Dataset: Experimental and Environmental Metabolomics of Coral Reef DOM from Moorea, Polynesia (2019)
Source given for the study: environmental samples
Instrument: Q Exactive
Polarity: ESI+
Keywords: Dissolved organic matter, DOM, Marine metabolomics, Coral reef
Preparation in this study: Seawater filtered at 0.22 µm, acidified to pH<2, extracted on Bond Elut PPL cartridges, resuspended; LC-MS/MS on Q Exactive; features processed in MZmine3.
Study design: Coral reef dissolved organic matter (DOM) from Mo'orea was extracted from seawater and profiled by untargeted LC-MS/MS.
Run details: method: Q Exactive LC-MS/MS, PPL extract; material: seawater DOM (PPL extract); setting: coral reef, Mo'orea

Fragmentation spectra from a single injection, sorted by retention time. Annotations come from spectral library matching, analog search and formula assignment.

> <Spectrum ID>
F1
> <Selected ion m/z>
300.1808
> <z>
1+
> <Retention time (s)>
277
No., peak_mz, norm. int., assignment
1, 85.0649, 19, C5H9O+
2, 93.0699, 13, C7H9+
3, 95.0491, 22, C6H7O+
4, 99.0440, 45, C5H7O2+
5, 109.0648, 16, C7H9O+ (C8H17NO4 lost)
6, 123.0804, 14, 
7, 167.1067, 13, 
8, 187.1117, 16, C13H15O+ (C2H11NO4 lost)
9, 205.1223, 26, C13H17O2+ (C2H9NO3 lost)
10, 207.1016, 30, C12H15O3+ (C3H11NO2 lost)
11, 223.1328, 21, C13H19O3+ (C2H7NO2 lost)
12, 229.1224, 21, C15H17O2+ (H9NO3 lost)
13, 247.0965, 14, 
14, 247.1328, 60, C15H19O3+ (2 H2O + NH3 lost)
15, 265.1078, 24, 
16, 265.1433, 100, C15H21O4+ (H2O + NH3 lost)
17, 283.1180, 14, 
18, 283.1539, 38, C15H23O5+ (NH3 lost)
END
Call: Likely formula C15H22O5 ([M+NH4]+, ion C15H26NO5+).

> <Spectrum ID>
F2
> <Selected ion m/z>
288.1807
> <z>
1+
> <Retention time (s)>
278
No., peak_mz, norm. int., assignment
1, 99.0440, 24, C5H7O2+ (C9H19NO3 lost)
2, 109.0648, 29, C7H9O+ (C7H17NO4 lost)
3, 121.0648, 13, 
4, 142.1590, 15, 
5, 157.1011, 15, C12H13+ (C2H13NO5 lost)
6, 175.1117, 25, C12H15O+ (C2H11NO4 lost)
7, 177.0910, 14, C11H13O2+ (C3H13NO3 lost)
8, 189.1273, 34, C13H17O+ (CH9NO4 lost)
9, 193.1223, 23, C12H17O2+ (C2H9NO3 lost)
10, 195.1015, 20, C11H15O3+ (C3H11NO2 lost)
11, 199.1117, 16, C14H15O+ (H11NO4 lost)
12, 207.1379, 36, C13H19O2+ (CH7NO3 lost)
13, 211.1328, 14, C12H19O3+ (C2H7NO2 lost)
14, 217.1223, 89, C14H17O2+ (H9NO3 lost)
15, 235.1328, 90, C14H19O3+ (2 H2O + NH3 lost)
16, 253.1072, 21, 
17, 253.1433, 100, C14H21O4+ (H2O + NH3 lost)
18, 271.1537, 47, C14H23O5+ (NH3 lost)
END
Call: Composition C14H26NO5+; not identified further.

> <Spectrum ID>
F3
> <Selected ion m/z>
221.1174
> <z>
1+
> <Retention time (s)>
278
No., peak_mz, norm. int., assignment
1, 93.0699, 26, C7H9+ (C6H8O3 lost)
2, 95.0492, 32, C6H7O+ (C7H10O2 lost)
3, 99.0441, 30, C5H7O2+ (C8H10O lost)
4, 105.0700, 33, C8H9+ (C5H8O3 lost)
5, 107.0492, 30, C7H7O+ (C6H10O2 lost)
6, 109.0649, 32, C7H9O+ (C6H8O2 lost)
7, 119.0856, 30, C9H11+ (C4H6O3 lost)
8, 121.0649, 25, 
9, 133.1012, 50, 
10, 151.1118, 37, 
11, 157.1013, 44, C12H13+ (CH2O2 + H2O lost)
12, 161.0962, 100, C11H13O+ (C2H4O2 lost)
13, 163.0755, 47, C10H11O2+ (C3H6O lost)
14, 175.1119, 90, C12H15O+ (CH2O2 lost)
15, 179.1068, 42, C11H15O2+ (C2H2O lost)
16, 185.0961, 30, C13H13O+ (2 H2O lost)
17, 203.1067, 95, C13H15O2+ (H2O lost)
18, 221.1174, 90, precursor
END
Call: Composition C13H17O3+; not identified further.

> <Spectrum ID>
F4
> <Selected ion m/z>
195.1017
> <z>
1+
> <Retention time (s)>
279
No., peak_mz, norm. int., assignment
1, 81.0701, 5, C6H9+ (C5H6O3 lost)
2, 93.0699, 8, C7H9+ (C4H6O3 lost)
3, 99.0441, 14, C5H7O2+ (C6H8O lost)
4, 107.0855, 11, C8H11+ (C3H4O3 lost)
5, 119.0855, 4, C9H11+ (C2H4O3 lost)
6, 121.0648, 5, 
7, 121.1012, 4, 
8, 131.0856, 9, C10H11+ (CH2O2 + H2O lost)
9, 135.0805, 14, 
10, 135.1168, 15, 
11, 137.0597, 12, C8H9O2+ (C3H6O lost)
12, 149.0962, 29, 
13, 153.0911, 5, 
14, 155.0703, 20, C8H11O3+ (C3H4 lost)
15, 159.1169, 7, 
16, 177.0911, 11, C11H13O2+ (H2O lost)
17, 177.1273, 7, 
18, 195.1016, 100, precursor
END
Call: Composition C11H15O3+; not identified further. Possibly formed in the source. May be an in-source fragment of F2.

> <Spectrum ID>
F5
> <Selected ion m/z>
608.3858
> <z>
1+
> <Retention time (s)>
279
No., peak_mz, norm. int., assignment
1, 87.0442, 13, C4H7O2+
2, 89.0598, 100, C4H9O2+
3, 131.0704, 4, 
4, 133.0860, 68, 
5, 177.1122, 17, C8H17O4+
6, 221.1385, 3, C10H21O5+
7, 591.3588, 5, 
END
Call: Formula C26H54O14, ion [M+NH4]+. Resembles HO-PEG13-OH (OCCOCCOCCOCCOCCOCCOCCOCCOCCOCCOCCOCCOCCO) but not peak for peak; possibly an isomer.
